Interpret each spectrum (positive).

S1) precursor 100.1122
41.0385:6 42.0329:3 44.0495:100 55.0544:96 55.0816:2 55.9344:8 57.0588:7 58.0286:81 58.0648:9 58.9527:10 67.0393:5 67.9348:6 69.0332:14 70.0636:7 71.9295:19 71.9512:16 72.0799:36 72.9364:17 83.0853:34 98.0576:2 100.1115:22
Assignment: Likely formula C6H13N ([M+H]+, ion C6H14N+).
Peaks: m/z 41.0385 C3H5+; m/z 44.0495 C2H6N+; m/z 55.0544 C4H7+; m/z 58.0648 C3H8N+; m/z 72.0799 C4H10N+; m/z 83.0853 C6H11+; m/z 100.1115 C6H14N+ precursor
Structure candidates for C6H13N [M+H]+, most likely first: 0.13 CC1CCCCN1; 0.06 Cyclohexylamine, NC1CCCCC1; 0.03 2,5-dimethylpyrrolidine, CC1CCC(C)N1; 0.78 none of these

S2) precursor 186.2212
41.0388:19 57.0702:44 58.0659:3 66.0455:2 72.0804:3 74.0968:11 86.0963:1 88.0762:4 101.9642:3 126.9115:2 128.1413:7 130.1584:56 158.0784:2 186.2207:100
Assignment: Composition C12H28N+; not identified further. Likely class: Organonitrogen compounds.
Peaks: m/z 41.0388 C3H5+; m/z 57.0702 C4H9+; m/z 58.0659 C3H8N+; m/z 72.0804 C4H10N+; m/z 74.0968 C4H12N+; m/z 130.1584 C8H20N+; m/z 186.2207 C12H28N+ precursor

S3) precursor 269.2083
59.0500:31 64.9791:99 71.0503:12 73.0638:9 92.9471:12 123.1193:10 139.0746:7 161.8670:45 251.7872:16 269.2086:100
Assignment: No annotation.

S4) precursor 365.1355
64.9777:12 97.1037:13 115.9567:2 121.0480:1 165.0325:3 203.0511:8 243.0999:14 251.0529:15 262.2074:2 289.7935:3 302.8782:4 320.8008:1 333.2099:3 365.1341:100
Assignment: No annotation.

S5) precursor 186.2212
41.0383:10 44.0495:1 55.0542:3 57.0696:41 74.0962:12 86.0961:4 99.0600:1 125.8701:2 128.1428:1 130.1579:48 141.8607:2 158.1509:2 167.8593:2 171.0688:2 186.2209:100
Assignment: Composition C12H28N+; not identified further. Likely class: Organonitrogen compounds.
Peaks: m/z 41.0383 C3H5+; m/z 55.0542 C4H7+; m/z 57.0696 C4H9+; m/z 74.0962 C4H12N+; m/z 86.0961 C5H12N+; m/z 130.1579 C8H20N+; m/z 186.2209 C12H28N+ precursor

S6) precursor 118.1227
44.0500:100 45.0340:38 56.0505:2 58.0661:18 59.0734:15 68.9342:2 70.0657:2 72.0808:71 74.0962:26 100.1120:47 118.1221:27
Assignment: Level 2: N,N-Diethylethanolamine | C6H15NO | [M+H]+ | C(C)N(CC)CCO. (Organic nitrogen compounds > Organonitrogen compounds). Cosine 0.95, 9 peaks.
Peaks: m/z 44.0500 C2H6N+; m/z 45.0340 C2H5O+; m/z 70.0657 C4H8N+; m/z 72.0808 C4H10N+; m/z 74.0962 C4H12N+; m/z 100.1120 C6H14N+; m/z 118.1221 C6H16NO+ precursor

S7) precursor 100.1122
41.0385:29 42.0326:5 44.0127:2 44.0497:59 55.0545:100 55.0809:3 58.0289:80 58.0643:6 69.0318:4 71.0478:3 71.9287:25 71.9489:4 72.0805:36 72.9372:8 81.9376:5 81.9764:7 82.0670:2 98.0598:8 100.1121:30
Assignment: Likely formula C6H13N ([M+H]+, ion C6H14N+).
Peaks: m/z 41.0385 C3H5+; m/z 44.0497 C2H6N+; m/z 55.0545 C4H7+; m/z 58.0643 C3H8N+; m/z 72.0805 C4H10N+; m/z 100.1121 C6H14N+ precursor
Structure candidates for C6H13N [M+H]+, most likely first: 0.13 CC1CCCCN1; 0.06 Cyclohexylamine, NC1CCCCC1; 0.03 2,5-dimethylpyrrolidine, CC1CCC(C)N1; 0.78 none of these

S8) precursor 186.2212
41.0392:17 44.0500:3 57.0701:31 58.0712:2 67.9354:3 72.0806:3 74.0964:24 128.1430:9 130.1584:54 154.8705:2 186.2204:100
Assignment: Composition C12H28N+; not identified further. Likely class: Organonitrogen compounds.
Peaks: m/z 41.0392 C3H5+; m/z 44.0500 C2H6N+; m/z 57.0701 C4H9+; m/z 72.0806 C4H10N+; m/z 74.0964 C4H12N+; m/z 128.1430 C8H18N+; m/z 130.1584 C8H20N+; m/z 186.2204 C12H28N+ precursor

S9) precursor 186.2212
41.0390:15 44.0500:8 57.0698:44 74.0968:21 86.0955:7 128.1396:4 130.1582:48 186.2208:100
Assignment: Composition C12H28N+; not identified further. Likely class: Organonitrogen compounds.
Peaks: m/z 41.0390 C3H5+; m/z 44.0500 C2H6N+; m/z 57.0698 C4H9+; m/z 74.0968 C4H12N+; m/z 86.0955 C5H12N+; m/z 130.1582 C8H20N+; m/z 186.2208 C12H28N+ precursor

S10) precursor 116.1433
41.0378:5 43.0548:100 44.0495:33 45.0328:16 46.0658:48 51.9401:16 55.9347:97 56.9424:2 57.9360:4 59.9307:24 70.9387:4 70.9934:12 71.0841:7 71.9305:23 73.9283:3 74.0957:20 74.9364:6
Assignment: Likely formula C7H17N ([M+H]+, ion C7H18N+). Likely class: Organonitrogen compounds.
Peaks: m/z 41.0378 C3H5+; m/z 43.0548 C3H7+; m/z 44.0495 C2H6N+; m/z 46.0658 C2H8N+; m/z 74.0957 C4H12N+
Structure candidates for C7H17N [M+H]+, most likely first: 0.10 N,N-dimethylpentan-1-amine, CCCCCN(C)C; 0.90 none of these

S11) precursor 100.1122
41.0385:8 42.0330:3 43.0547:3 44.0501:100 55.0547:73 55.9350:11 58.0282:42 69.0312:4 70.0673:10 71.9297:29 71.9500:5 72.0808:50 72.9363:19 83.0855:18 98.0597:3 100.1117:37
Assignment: Likely formula C6H13N ([M+H]+, ion C6H14N+).
Peaks: m/z 41.0385 C3H5+; m/z 44.0501 C2H6N+; m/z 55.0547 C4H7+; m/z 72.0808 C4H10N+; m/z 83.0855 C6H11+; m/z 100.1117 C6H14N+ precursor
Structure candidates for C6H13N [M+H]+, most likely first: 0.13 CC1CCCCN1; 0.06 Cyclohexylamine, NC1CCCCC1; 0.03 2,5-dimethylpyrrolidine, CC1CCC(C)N1; 0.78 none of these

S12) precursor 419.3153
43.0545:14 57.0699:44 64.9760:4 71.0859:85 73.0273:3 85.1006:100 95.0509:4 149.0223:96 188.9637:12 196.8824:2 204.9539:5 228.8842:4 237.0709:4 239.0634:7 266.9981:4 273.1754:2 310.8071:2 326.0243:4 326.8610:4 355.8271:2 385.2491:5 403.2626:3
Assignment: Putatively Bis(3,5,5-trimethylhexyl) phthalate (C26H42O4, [M+H]+): CC(CCOC(=O)c1ccccc1C(=O)OCCC(C)CC(C)(C)C)CC(C)(C)C Isomers are not excluded. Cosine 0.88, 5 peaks.
Peaks: m/z 43.0545 C3H7+; m/z 57.0699 C4H9+; m/z 71.0859 C5H11+; m/z 85.1006 C6H13+; m/z 149.0223 C8H5O3+

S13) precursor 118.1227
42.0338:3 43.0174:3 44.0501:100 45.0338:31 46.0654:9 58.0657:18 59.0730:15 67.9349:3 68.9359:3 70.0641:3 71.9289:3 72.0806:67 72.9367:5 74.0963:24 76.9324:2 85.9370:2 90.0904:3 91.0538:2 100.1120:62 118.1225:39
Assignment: Neutral formula C6H15NO ([M+H]+); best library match N,N-Diethylethanolamine, SMILES CCN(CC)CCO. Belongs to Organic nitrogen compounds / Organonitrogen compounds. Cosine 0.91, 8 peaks.
Peaks: m/z 44.0501 C2H6N+; m/z 45.0338 C2H5O+; m/z 46.0654 C2H8N+; m/z 58.0657 C3H8N+; m/z 70.0641 C4H8N+; m/z 72.0806 C4H10N+; m/z 74.0963 C4H12N+; m/z 100.1120 C6H14N+; m/z 118.1225 C6H16NO+ precursor

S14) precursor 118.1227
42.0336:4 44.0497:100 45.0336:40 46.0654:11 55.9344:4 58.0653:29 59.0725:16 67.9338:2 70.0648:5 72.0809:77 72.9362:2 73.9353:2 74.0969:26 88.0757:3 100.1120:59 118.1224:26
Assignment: Level 2: N,N-Diethylethanolamine | C6H15NO | [M+H]+ | CCN(CC)CCO. Class: Organonitrogen compounds. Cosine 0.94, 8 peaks.
Peaks: m/z 44.0497 C2H6N+; m/z 45.0336 C2H5O+; m/z 46.0654 C2H8N+; m/z 58.0653 C3H8N+; m/z 70.0648 C4H8N+; m/z 72.0809 C4H10N+; m/z 74.0969 C4H12N+; m/z 100.1120 C6H14N+; m/z 118.1224 C6H16NO+ precursor

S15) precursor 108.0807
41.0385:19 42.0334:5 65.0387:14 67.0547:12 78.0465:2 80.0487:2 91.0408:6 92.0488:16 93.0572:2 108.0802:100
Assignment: Level 2: 2,6-Dimethylpyridine | C7H9N | [M+H]+ | Cc1cccc(C)n1. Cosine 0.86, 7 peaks.
Peaks: m/z 41.0385 C3H5+; m/z 42.0334 C2H4N+; m/z 65.0387 C5H5+; m/z 67.0547 C5H7+; m/z 80.0487 C5H6N+; m/z 92.0488 C6H6N+; m/z 108.0802 C7H10N+ precursor

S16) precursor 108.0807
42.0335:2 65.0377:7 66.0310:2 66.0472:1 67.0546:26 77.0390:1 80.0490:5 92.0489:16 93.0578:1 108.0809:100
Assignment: Composition C7H10N+; not identified further. Likely class: Pyridines and derivatives.
Peaks: m/z 42.0335 C2H4N+; m/z 65.0377 C5H5+; m/z 67.0546 C5H7+; m/z 77.0390 C6H5+; m/z 80.0490 C5H6N+; m/z 92.0489 C6H6N+; m/z 108.0809 C7H10N+ precursor

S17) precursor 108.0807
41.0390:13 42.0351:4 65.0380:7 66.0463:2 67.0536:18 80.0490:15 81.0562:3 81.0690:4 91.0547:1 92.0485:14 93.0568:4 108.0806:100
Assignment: Composition C7H10N+; not identified further.
Peaks: m/z 41.0390 C3H5+; m/z 65.0380 C5H5+; m/z 67.0536 C5H7+; m/z 80.0490 C5H6N+; m/z 81.0690 C6H9+; m/z 91.0547 C7H7+; m/z 92.0485 C6H6N+; m/z 93.0568 C6H7N+•; m/z 108.0806 C7H10N+ precursor

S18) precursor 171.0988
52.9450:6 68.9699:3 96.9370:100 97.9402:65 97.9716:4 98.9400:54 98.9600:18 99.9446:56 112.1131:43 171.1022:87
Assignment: Unassigned.

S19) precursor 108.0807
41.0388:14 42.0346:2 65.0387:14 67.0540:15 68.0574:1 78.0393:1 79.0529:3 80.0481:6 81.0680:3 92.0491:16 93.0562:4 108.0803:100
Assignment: 2,6-Dimethylpyridine, C7H9N, [M+H]+, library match (level 2). SMILES Cc1cccc(C)n1. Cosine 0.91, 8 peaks.
Peaks: m/z 41.0388 C3H5+; m/z 42.0346 C2H4N+; m/z 65.0387 C5H5+; m/z 67.0540 C5H7+; m/z 92.0491 C6H6N+; m/z 93.0562 C6H7N+•; m/z 108.0803 C7H10N+ precursor

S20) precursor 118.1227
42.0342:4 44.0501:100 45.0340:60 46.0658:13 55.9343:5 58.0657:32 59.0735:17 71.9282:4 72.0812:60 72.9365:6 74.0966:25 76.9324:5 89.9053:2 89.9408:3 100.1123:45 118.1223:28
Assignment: N,N-Diethylethanolamine, C6H15NO, [M+H]+, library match (level 2). SMILES CCN(CC)CCO. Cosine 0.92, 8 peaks.
Peaks: m/z 44.0501 C2H6N+; m/z 45.0340 C2H5O+; m/z 46.0658 C2H8N+; m/z 58.0657 C3H8N+; m/z 72.0812 C4H10N+; m/z 74.0966 C4H12N+; m/z 100.1123 C6H14N+; m/z 118.1223 C6H16NO+ precursor

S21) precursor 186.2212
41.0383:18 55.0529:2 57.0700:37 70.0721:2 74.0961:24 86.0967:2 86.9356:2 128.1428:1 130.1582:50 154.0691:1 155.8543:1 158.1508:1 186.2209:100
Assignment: Composition C12H28N+; not identified further. Likely class: Organonitrogen compounds.
Peaks: m/z 41.0383 C3H5+; m/z 57.0700 C4H9+; m/z 74.0961 C4H12N+; m/z 86.0967 C5H12N+; m/z 130.1582 C8H20N+; m/z 186.2209 C12H28N+ precursor

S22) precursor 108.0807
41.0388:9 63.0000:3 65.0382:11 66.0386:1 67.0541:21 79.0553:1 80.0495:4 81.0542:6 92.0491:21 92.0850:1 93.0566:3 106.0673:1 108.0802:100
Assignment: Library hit: 2,6-Dimethylpyridine; C7H9N; [M+H]+; Cc1cccc(C)n1. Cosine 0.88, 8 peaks.
Peaks: m/z 41.0388 C3H5+; m/z 65.0382 C5H5+; m/z 67.0541 C5H7+; m/z 80.0495 C5H6N+; m/z 92.0491 C6H6N+; m/z 93.0566 C6H7N+•; m/z 108.0802 C7H10N+ precursor

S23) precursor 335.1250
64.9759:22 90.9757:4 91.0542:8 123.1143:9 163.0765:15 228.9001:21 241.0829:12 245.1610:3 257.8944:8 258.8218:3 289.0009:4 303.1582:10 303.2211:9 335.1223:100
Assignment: Unknown.

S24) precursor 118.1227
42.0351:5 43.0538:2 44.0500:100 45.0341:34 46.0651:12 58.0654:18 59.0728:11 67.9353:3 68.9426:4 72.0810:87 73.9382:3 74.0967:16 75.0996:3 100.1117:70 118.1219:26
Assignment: C6H15NO, seen as [M+H]+. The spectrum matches N,N-Diethylethanolamine, CCN(CC)CCO (MSI level 2). Class: Organonitrogen compounds. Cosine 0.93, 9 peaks.
Peaks: m/z 44.0500 C2H6N+; m/z 45.0341 C2H5O+; m/z 46.0651 C2H8N+; m/z 58.0654 C3H8N+; m/z 72.0810 C4H10N+; m/z 74.0967 C4H12N+; m/z 100.1117 C6H14N+; m/z 118.1219 C6H16NO+ precursor

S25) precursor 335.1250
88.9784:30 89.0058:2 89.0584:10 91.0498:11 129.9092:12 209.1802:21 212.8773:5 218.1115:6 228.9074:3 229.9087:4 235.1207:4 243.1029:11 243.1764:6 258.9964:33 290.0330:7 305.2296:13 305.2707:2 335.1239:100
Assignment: No confident match or formula.

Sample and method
Sample origin: Homo sapiens
MS platform: 6545 Q-TOF LC/MS
Data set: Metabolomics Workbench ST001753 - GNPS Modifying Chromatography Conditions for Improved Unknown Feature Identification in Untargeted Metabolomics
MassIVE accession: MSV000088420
